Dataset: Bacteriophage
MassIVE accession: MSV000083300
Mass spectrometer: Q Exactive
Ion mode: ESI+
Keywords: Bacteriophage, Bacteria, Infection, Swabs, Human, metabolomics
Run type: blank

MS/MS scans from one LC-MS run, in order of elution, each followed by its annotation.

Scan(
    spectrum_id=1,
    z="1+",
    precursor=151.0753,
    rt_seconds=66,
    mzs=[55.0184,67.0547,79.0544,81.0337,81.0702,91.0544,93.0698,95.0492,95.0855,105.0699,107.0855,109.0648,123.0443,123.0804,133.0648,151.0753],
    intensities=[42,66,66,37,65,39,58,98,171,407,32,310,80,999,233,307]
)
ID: Ion formula C9H11O2+; adduct and structure open. Estimated probability 1.00.
Annotated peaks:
  55.0184 C3H3O+ (loss of C6H8O)
  67.0547 C5H7+ (loss of C4H4O2)
  79.0544 C6H7+ (loss of C3H4O2)
  81.0702 C6H9+ (loss of C3H2O2)
  93.0698 C7H9+ (loss of C2H2O2)
  95.0492 C6H7O+ (loss of C3H4O)
  95.0855 C7H11+ (loss of C2O2)
  105.0699 C8H9+ (loss of CH2O2)
  109.0648 C7H9O+ (loss of C2H2O)
  123.0443 C7H7O2+ (loss of C2H4)
  123.0804 C8H11O+ (loss of CO)
  133.0648 C9H9O+ (loss of H2O)
  151.0753 precursor

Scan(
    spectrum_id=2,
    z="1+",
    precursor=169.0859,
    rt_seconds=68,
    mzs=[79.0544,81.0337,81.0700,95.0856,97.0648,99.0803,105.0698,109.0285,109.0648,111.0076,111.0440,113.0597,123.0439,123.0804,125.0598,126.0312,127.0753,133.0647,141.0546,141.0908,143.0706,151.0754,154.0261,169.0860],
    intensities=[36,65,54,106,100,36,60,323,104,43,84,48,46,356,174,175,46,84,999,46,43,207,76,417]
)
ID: Ion formula C9H13O3+; adduct and structure open. Estimated probability 1.00.
Annotated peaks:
  81.0337 C5H5O+ (loss of C4H8O2)
  81.0700 C6H9+ (loss of C3H4O3)
  95.0856 C7H11+ (loss of C2H2O3)
  97.0648 C6H9O+ (loss of C3H4O2)
  105.0698 C8H9+ (loss of CH2O2 + H2O)
  109.0285 C6H5O2+ (loss of C3H8O)
  109.0648 C7H9O+ (loss of C2H4O2)
  111.0076 C5H3O3+ (loss of C4H10)
  111.0440 C6H7O2+ (loss of C3H6O)
  113.0597 C6H9O2+ (loss of C3H4O)
  123.0439 C7H7O2+ (loss of C2H6O)
  123.0804 C8H11O+ (loss of CH2O2)
  125.0598 C7H9O2+ (loss of C2H4O)
  126.0312 C6H6O3+•
  127.0753 C7H11O2+ (loss of C2H2O)
  133.0647 C9H9O+ (loss of 2 H2O)
  141.0546 C7H9O3+ (loss of C2H4)
  141.0908 C8H13O2+ (loss of CO)
  143.0706 C7H11O3+ (loss of C2H2)
  151.0754 C9H11O2+ (loss of H2O)
  169.0860 precursor

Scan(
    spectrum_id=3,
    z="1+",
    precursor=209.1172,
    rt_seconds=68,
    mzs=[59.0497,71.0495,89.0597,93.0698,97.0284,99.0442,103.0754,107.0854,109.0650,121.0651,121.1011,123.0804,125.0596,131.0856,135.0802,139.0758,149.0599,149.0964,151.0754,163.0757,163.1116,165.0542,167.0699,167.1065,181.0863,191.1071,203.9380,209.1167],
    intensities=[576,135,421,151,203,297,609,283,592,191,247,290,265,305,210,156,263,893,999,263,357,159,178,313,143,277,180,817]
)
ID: Ion formula C12H17O3+; adduct and structure open. Estimated probability 1.00.
Annotated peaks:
  59.0497 C3H7O+
  71.0495 C4H7O+
  93.0698 C7H9+
  97.0284 C5H5O2+
  99.0442 C5H7O2+
  103.0754 C5H11O2+
  107.0854 C8H11+
  109.0650 C7H9O+
  121.0651 C8H9O+ (loss of C4H8O2)
  121.1011 C9H13+ (loss of C3H4O3)
  123.0804 C8H11O+ (loss of C4H6O2)
  125.0596 C7H9O2+ (loss of C5H8O)
  131.0856 C10H11+ (loss of C2H6O3)
  135.0802 C9H11O+ (loss of C3H6O2)
  139.0758 C8H11O2+ (loss of C4H6O)
  149.0599 C9H9O2+ (loss of C3H8O)
  149.0964 C10H13O+ (loss of C2H4O2)
  151.0754 C9H11O2+ (loss of C3H6O)
  163.0757 C10H11O2+ (loss of C2H6O)
  163.1116 C11H15O+ (loss of CH2O2)
  165.0542 C9H9O3+ (loss of C3H8)
  167.0699 C9H11O3+ (loss of C3H6)
  167.1065 C10H15O2+ (loss of C2H2O)
  181.0863 C10H13O3+ (loss of C2H4)
  191.1071 C12H15O2+ (loss of H2O)
  209.1167 precursor

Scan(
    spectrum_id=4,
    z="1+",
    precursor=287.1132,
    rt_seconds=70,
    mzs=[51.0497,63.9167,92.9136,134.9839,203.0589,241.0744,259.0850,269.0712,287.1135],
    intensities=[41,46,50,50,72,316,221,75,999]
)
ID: Unassigned.

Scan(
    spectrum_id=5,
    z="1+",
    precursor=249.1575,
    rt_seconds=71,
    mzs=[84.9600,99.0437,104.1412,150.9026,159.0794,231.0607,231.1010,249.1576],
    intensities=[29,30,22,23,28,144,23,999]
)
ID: No confident match or formula.

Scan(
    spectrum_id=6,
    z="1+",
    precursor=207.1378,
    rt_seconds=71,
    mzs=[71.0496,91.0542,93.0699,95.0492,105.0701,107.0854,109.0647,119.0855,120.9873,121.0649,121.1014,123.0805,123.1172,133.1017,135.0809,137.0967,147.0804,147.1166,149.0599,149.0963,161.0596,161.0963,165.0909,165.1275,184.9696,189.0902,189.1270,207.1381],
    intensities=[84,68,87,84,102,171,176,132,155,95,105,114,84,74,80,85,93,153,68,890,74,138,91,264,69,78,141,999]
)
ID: Ion formula C13H19O2+; adduct and structure open. Estimated probability 1.00.
Annotated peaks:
  71.0496 C4H7O+
  91.0542 C7H7+
  93.0699 C7H9+
  95.0492 C6H7O+
  105.0701 C8H9+
  107.0854 C8H11+
  109.0647 C7H9O+ (loss of C6H10O)
  119.0855 C9H11+ (loss of C4H8O2)
  121.0649 C8H9O+ (loss of C5H10O)
  121.1014 C9H13+ (loss of C4H6O2)
  123.0805 C8H11O+ (loss of C5H8O)
  123.1172 C9H15+ (loss of C4H4O2)
  133.1017 C10H13+ (loss of C3H6O2)
  135.0809 C9H11O+ (loss of C4H8O)
  137.0967 C9H13O+ (loss of C4H6O)
  147.0804 C10H11O+ (loss of C3H8O)
  147.1166 C11H15+ (loss of C2H4O2)
  149.0599 C9H9O2+ (loss of C4H10)
  149.0963 C10H13O+ (loss of C3H6O)
  161.0963 C11H13O+ (loss of C2H6O)
  165.0909 C10H13O2+ (loss of C3H6)
  165.1275 C11H17O+ (loss of C2H2O)
  189.1270 C13H17O+ (loss of H2O)
  207.1381 precursor

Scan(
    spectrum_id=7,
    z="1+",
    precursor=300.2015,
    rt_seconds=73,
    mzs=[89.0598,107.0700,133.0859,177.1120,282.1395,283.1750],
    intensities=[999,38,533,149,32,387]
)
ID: [M+NH4]+ of C12H26O7: Hexaethylene glycol, OCCOCCOCCOCCOCCOCCO. Estimated probability 0.95.
Possible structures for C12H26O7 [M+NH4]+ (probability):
  95% Hexaethylene glycol, OCCOCCOCCOCCOCCOCCO
  5% not listed
Annotated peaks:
  89.0598 C4H9O2+ from *CCOCCO
  133.0859 C6H13O3+ from *CCOCCOCCO
  283.1750 C12H27O7+ (loss of NH3)

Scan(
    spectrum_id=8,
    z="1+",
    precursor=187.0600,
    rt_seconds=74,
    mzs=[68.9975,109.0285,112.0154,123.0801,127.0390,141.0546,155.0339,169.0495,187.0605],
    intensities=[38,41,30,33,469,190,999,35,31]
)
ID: Likely formula C8H10O5 ([M+H]+, ion C8H11O5+). Estimated probability 0.98.
Possible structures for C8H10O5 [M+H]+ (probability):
  8% 5,6-dimethoxybenzene-1,2,4-triol, COc1c(O)cc(O)c(O)c1OC
  7% 3,6-dimethoxybenzene-1,2,4-triol, COc1cc(O)c(OC)c(O)c1O (in silico)
  4% 2,4-dimethoxybenzene-1,3,5-triol, COc1c(O)cc(O)c(OC)c1O
  4% 4R-Talactone B, COC(=O)CC1=C(O)C(=O)OC1C
  77% not listed
Annotated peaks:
  109.0285 C6H5O2+ (loss of C2H6O3)
  127.0390 C6H7O3+ (loss of C2H4O2)
  141.0546 C7H9O3+ (loss of CH2O2)
  155.0339 C7H7O4+ (loss of CH4O)
  187.0605 precursor

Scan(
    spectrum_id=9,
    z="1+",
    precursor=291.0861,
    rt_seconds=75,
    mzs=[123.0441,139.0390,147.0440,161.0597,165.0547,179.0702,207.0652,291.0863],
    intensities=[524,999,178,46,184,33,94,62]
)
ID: [M+H]+, C15H14O6, Oc1cc(O)c2c(c1)OC(c1ccc(O)c(O)c1)C(O)C2, epicatechin [level 2] Ambiguous: 3`,4,4`,5,7-Pentahydroxyflavan (Oc1cc(O)c2c(c1)OC(c1ccc(O)c(O)c1)CC2O) fits too.
Annotated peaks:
  123.0441 C7H7O2+
  139.0390 C7H7O3+
  147.0440 C9H7O2+
  161.0597 C10H9O2+
  165.0547 C9H9O3+
  179.0702 C10H11O3+
  207.0652 C11H11O4+ (loss of C4H4O2)
  291.0863 precursor

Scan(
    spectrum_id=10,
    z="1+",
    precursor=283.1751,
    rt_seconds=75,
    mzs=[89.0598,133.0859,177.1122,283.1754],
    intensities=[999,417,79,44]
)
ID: [M+H]+ of Hexaethylene glycol (C12H26O7); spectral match. OCCOCCOCCOCCOCCOCCO Co-elutes with 7, which gives this ion as a fragment: possibly formed in the source.
Annotated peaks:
  89.0598 C4H9O2+ from *CCOCCO
  133.0859 C6H13O3+ from *CCOCCOCCO
  177.1122 C8H17O4+ from *CCOCCOCCOCCO
  283.1754 precursor

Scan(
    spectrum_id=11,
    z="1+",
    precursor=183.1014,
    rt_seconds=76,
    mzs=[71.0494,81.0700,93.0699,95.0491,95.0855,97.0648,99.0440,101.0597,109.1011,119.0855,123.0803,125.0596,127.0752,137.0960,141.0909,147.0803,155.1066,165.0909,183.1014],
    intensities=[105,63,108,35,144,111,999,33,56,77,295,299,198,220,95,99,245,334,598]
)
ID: Ion formula C10H15O3+; adduct and structure open. Estimated probability 1.00.
Annotated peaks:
  71.0494 C4H7O+
  81.0700 C6H9+
  93.0699 C7H9+ (loss of C3H6O3)
  95.0855 C7H11+ (loss of C3H4O3)
  97.0648 C6H9O+ (loss of C4H6O2)
  99.0440 C5H7O2+ (loss of C5H8O)
  109.1011 C8H13+ (loss of C2H2O3)
  119.0855 C9H11+ (loss of CH2O2 + H2O)
  123.0803 C8H11O+ (loss of C2H4O2)
  125.0596 C7H9O2+ (loss of C3H6O)
  127.0752 C7H11O2+ (loss of C3H4O)
  137.0960 C9H13O+ (loss of CH2O2)
  141.0909 C8H13O2+ (loss of C2H2O)
  147.0803 C10H11O+ (loss of 2 H2O)
  155.1066 C9H15O2+ (loss of CO)
  165.0909 C10H13O2+ (loss of H2O)
  183.1014 precursor

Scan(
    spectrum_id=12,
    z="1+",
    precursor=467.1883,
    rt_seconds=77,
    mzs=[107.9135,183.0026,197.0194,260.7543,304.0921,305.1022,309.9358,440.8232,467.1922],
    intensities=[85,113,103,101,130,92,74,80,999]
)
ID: Unknown.

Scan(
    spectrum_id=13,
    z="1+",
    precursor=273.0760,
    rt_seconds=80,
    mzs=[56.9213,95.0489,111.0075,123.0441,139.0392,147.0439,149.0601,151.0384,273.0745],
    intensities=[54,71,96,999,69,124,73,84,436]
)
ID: Ion formula C15H13O5+; adduct and structure open. Estimated probability 1.00.
Annotated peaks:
  95.0489 C6H7O+
  111.0075 C5H3O3+
  123.0441 C7H7O2+
  139.0392 C7H7O3+
  147.0439 C9H7O2+
  149.0601 C9H9O2+
  151.0384 C8H7O3+
  273.0745 precursor

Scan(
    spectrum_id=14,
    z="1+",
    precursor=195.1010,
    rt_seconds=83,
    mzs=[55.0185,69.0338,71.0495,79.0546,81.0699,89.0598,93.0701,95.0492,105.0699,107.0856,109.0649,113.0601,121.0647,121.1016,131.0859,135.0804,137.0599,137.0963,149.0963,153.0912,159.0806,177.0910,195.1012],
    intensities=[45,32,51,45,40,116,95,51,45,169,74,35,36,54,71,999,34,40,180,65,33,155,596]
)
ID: Ion formula C11H15O3+; adduct and structure open. Estimated probability 1.00.
Annotated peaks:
  55.0185 C3H3O+
  71.0495 C4H7O+
  79.0546 C6H7+
  93.0701 C7H9+
  95.0492 C6H7O+
  105.0699 C8H9+ (loss of C3H6O3)
  107.0856 C8H11+ (loss of C3H4O3)
  109.0649 C7H9O+ (loss of C4H6O2)
  121.1016 C9H13+ (loss of C2H2O3)
  131.0859 C10H11+ (loss of CH2O2 + H2O)
  135.0804 C9H11O+ (loss of C2H4O2)
  149.0963 C10H13O+ (loss of CH2O2)
  153.0912 C9H13O2+ (loss of C2H2O)
  177.0910 C11H13O2+ (loss of H2O)
  195.1012 precursor

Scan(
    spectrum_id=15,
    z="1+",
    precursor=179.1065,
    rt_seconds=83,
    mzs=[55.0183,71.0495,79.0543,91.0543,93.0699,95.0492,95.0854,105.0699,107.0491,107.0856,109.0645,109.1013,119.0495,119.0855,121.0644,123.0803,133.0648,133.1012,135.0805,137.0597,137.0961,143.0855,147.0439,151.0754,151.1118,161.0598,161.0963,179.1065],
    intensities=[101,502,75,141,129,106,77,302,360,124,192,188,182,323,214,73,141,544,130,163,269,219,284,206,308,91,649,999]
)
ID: Likely formula C11H14O2 ([M+H]+, ion C11H15O2+). Estimated probability 0.74.
Possible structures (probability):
  19% Loliolide, CC1(C)CC(O)CC2(C)OC(=O)C=C12 as [M+H-H2O]+
  4% 4a,7-dimethyl-6,8a-dihydro-5H-chromen-2-one, CC1=CC2OC(=O)C=CC2(C)CC1 as [M+H]+
  77% not listed
Annotated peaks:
  55.0183 C3H3O+
  71.0495 C4H7O+
  79.0543 C6H7+
  91.0543 C7H7+ (loss of C4H8O2)
  93.0699 C7H9+ (loss of C4H6O2)
  95.0492 C6H7O+ (loss of C5H8O)
  95.0854 C7H11+ (loss of C4H4O2)
  105.0699 C8H9+ (loss of C3H6O2)
  107.0491 C7H7O+ (loss of C4H8O)
  107.0856 C8H11+ (loss of C3H4O2)
  109.0645 C7H9O+ (loss of C4H6O)
  109.1013 C8H13+ (loss of C3H2O2)
  119.0495 C8H7O+ (loss of C3H8O)
  119.0855 C9H11+ (loss of C2H4O2)
  121.0644 C8H9O+ (loss of C3H6O)
  123.0803 C8H11O+ (loss of C3H4O)
  133.0648 C9H9O+ (loss of C2H6O)
  133.1012 C10H13+ (loss of CH2O2)
  135.0805 C9H11O+ (loss of C2H4O)
  137.0597 C8H9O2+ (loss of C3H6)
  137.0961 C9H13O+ (loss of C2H2O)
  143.0855 C11H11+ (loss of 2 H2O)
  151.0754 C9H11O2+ (loss of C2H4)
  151.1118 C10H15O+ (loss of CO)
  161.0963 C11H13O+ (loss of H2O)
  179.1065 precursor

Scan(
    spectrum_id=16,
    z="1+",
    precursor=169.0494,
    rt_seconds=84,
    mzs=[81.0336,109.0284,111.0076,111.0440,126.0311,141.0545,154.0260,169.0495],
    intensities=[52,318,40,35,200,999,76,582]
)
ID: Likely formula C8H8O4 ([M+H]+, ion C8H9O4+). Estimated probability 0.85.
Possible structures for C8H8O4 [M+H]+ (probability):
  30% 2,6-Dimethoxyquinone, COC1=CC(=O)C=C(OC)C1=O
  17% 2,5-Dimethoxy-1,4-benzoquinone, COC1=CC(=O)C(OC)=CC1=O
  9% 4,5-dimethoxycyclohexa-3,5-diene-1,2-dione, COC1=CC(=O)C(=O)C=C1OC
  5% 3,5-dimethoxycyclohexa-3,5-diene-1,2-dione, COC1=CC(=O)C(=O)C(OC)=C1
  39% not listed
Annotated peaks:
  81.0336 C5H5O+ (loss of C3H4O3)
  109.0284 C6H5O2+ (loss of C2H4O2)
  111.0076 C5H3O3+ (loss of C3H6O)
  126.0311 C6H6O3+•
  141.0545 C7H9O3+ (loss of CO)
  169.0495 precursor

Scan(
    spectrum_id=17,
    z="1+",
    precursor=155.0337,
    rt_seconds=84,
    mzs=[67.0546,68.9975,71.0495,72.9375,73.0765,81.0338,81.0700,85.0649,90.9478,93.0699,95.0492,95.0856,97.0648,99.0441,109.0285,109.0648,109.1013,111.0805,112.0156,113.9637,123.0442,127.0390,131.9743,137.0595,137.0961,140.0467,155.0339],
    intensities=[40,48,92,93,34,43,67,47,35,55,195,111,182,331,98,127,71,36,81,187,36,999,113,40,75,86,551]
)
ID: Likely formula C7H6O4 ([M+H]+, ion C7H7O4+). Estimated probability 0.95.
Annotated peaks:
  67.0546 C5H7+ (loss of C2O4)
  68.9975 C3HO2+ (loss of C4H6O2)
  71.0495 C4H7O+ (loss of C3O3)
  81.0338 C5H5O+ (loss of C2H2O3)
  99.0441 C5H7O2+ (loss of C2O2)
  109.0285 C6H5O2+ (loss of CH2O2)
  127.0390 C6H7O3+ (loss of CO)
  155.0339 precursor

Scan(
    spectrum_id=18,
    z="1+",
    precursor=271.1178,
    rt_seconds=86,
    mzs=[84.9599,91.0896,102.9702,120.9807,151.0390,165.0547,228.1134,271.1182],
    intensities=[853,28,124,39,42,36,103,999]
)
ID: No confident match or formula.

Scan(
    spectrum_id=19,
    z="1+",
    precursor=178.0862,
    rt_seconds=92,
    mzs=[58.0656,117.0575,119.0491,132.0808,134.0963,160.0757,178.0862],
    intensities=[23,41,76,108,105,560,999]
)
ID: Likely formula C10H11NO2 ([M+H]+, ion C10H12NO2+). Estimated probability 0.90.
Possible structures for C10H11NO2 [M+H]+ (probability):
  7% CN1CC23CC1C=CC2=CC(=O)O3
  6% 3-(methylaminomethyl)-3H-2-benzofuran-1-one, CNCC1OC(=O)c2ccccc21
  87% not listed
Annotated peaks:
  58.0656 C3H8N+
  119.0491 C8H7O+ (loss of C2H5NO)
  132.0808 C9H10N+ (loss of CH2O2)
  134.0963 C9H12N+ (loss of CO2)
  160.0757 C10H10NO+ (loss of H2O)
  178.0862 precursor

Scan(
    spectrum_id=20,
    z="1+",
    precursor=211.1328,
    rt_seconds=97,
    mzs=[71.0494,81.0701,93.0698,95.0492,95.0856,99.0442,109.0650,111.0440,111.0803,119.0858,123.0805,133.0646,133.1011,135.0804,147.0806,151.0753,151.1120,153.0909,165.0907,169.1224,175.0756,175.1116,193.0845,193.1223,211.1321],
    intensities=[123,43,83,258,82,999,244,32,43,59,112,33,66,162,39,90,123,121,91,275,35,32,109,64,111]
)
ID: Ion formula C12H19O3+; adduct and structure open. Estimated probability 1.00.
Annotated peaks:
  71.0494 C4H7O+
  81.0701 C6H9+
  93.0698 C7H9+
  95.0492 C6H7O+
  95.0856 C7H11+
  99.0442 C5H7O2+
  109.0650 C7H9O+
  111.0803 C7H11O+
  119.0858 C9H11+ (loss of C3H8O3)
  123.0805 C8H11O+ (loss of C4H8O2)
  133.1011 C10H13+ (loss of C2H6O3)
  135.0804 C9H11O+ (loss of C3H8O2)
  151.0753 C9H11O2+ (loss of C3H8O)
  151.1120 C10H15O+ (loss of C2H4O2)
  153.0909 C9H13O2+ (loss of C3H6O)
  165.0907 C10H13O2+ (loss of C2H6O)
  169.1224 C10H17O2+ (loss of C2H2O)
  193.1223 C12H17O2+ (loss of H2O)
  211.1321 precursor

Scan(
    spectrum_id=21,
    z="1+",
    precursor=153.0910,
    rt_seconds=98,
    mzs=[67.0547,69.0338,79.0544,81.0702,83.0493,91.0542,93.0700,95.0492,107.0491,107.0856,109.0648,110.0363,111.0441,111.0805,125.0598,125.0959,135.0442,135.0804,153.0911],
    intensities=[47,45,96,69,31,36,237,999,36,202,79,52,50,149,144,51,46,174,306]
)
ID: Ion formula C9H13O2+; adduct and structure open. Estimated probability 1.00.
Annotated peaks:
  67.0547 C5H7+ (loss of C4H6O2)
  69.0338 C4H5O+ (loss of C5H8O)
  79.0544 C6H7+ (loss of C3H6O2)
  81.0702 C6H9+ (loss of C3H4O2)
  93.0700 C7H9+ (loss of C2H4O2)
  95.0492 C6H7O+ (loss of C3H6O)
  107.0856 C8H11+ (loss of CH2O2)
  109.0648 C7H9O+ (loss of C2H4O)
  111.0441 C6H7O2+ (loss of C3H6)
  111.0805 C7H11O+ (loss of C2H2O)
  125.0598 C7H9O2+ (loss of C2H4)
  125.0959 C8H13O+ (loss of CO)
  135.0804 C9H11O+ (loss of H2O)
  153.0911 precursor

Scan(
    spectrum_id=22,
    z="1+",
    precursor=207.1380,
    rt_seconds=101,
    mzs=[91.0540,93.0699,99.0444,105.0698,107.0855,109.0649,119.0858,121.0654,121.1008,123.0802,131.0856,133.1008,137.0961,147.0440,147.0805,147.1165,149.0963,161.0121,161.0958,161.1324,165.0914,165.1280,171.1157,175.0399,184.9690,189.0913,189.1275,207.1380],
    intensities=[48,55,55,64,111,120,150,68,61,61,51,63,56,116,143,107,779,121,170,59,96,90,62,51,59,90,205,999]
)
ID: Ion formula C13H19O2+; adduct and structure open. Estimated probability 1.00.
Annotated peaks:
  91.0540 C7H7+
  93.0699 C7H9+
  99.0444 C5H7O2+
  105.0698 C8H9+
  107.0855 C8H11+
  109.0649 C7H9O+ (loss of C6H10O)
  119.0858 C9H11+ (loss of C4H8O2)
  121.0654 C8H9O+ (loss of C5H10O)
  121.1008 C9H13+ (loss of C4H6O2)
  123.0802 C8H11O+ (loss of C5H8O)
  131.0856 C10H11+ (loss of C3H8O2)
  133.1008 C10H13+ (loss of C3H6O2)
  137.0961 C9H13O+ (loss of C4H6O)
  147.0805 C10H11O+ (loss of C3H8O)
  147.1165 C11H15+ (loss of C2H4O2)
  149.0963 C10H13O+ (loss of C3H6O)
  161.0958 C11H13O+ (loss of C2H6O)
  161.1324 C12H17+ (loss of CH2O2)
  165.0914 C10H13O2+ (loss of C3H6)
  165.1280 C11H17O+ (loss of C2H2O)
  189.1275 C13H17O+ (loss of H2O)
  207.1380 precursor
